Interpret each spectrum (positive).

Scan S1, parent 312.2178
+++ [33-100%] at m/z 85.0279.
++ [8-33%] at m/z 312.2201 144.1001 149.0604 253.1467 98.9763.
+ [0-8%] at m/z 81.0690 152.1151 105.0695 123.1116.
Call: The ion is C17H30NO4+. Likely class: Fatty Acyls. Confidence 1.00. RT = 4.4 min.
Annotated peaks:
m/z 81.0690 C6H9+
m/z 85.0279 C4H5O2+
m/z 105.0695 C8H9+
m/z 149.0604 C9H9O2+
m/z 312.2201 C17H30NO4+ precursor

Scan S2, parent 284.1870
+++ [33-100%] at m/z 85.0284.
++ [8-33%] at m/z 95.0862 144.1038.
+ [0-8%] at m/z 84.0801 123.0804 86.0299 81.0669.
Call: The ion is C15H26NO4+. Likely class: Fatty Acyls. Confidence 1.00. RT = 3.2 min.
Annotated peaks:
m/z 84.0801 C5H10N+
m/z 85.0284 C4H5O2+
m/z 95.0862 C7H11+
m/z 123.0804 C8H11O+

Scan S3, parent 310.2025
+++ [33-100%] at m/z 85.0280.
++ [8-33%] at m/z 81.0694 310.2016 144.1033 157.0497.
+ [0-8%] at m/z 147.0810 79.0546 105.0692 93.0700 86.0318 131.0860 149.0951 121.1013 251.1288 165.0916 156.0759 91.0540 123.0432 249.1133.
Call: The ion is C17H28NO4+. Likely class: Fatty Acyls. Confidence 1.00. RT = 4.0 min.
Annotated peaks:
m/z 79.0546 C6H7+
m/z 81.0694 C6H9+
m/z 85.0280 C4H5O2+
m/z 93.0700 C7H9+
m/z 105.0692 C8H9+
m/z 147.0810 C10H11O+
m/z 157.0497 C7H9O4+
m/z 310.2016 C17H28NO4+ precursor

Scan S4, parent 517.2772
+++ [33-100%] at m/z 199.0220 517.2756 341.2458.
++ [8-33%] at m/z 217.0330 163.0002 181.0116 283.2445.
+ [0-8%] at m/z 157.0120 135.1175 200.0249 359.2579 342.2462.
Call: Likely formula C27H42O8 ([M+Na]+, ion C27H42NaO8+). Likely class: Steroids and steroid derivatives. Confidence 0.90. RT = 5.2 min.
Candidates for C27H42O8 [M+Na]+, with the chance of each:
0.17 CC(=O)C1CCC2C3CCC4CC(OC5OC(C(=O)O)C(O)C(O)C5O)CCC4(C)C3CCC12C (in silico)
0.83 none of these
Annotated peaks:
m/z 135.1175 C10H15+
m/z 157.0120 C6H5O5+
m/z 163.0002 C6H4NaO4+
m/z 181.0116 C6H6NaO5+
m/z 199.0220 C6H8NaO6+
m/z 341.2458 C21H34NaO2+
m/z 359.2579 C23H35O3+
m/z 517.2756 C27H42NaO8+ precursor

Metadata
Organism or sample type: Homo sapiens
Mass spectrometer: maXis
Material: urine
Method: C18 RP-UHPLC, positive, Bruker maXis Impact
Clinical group: pregnant
Treatment: after probiotic supplement
Title: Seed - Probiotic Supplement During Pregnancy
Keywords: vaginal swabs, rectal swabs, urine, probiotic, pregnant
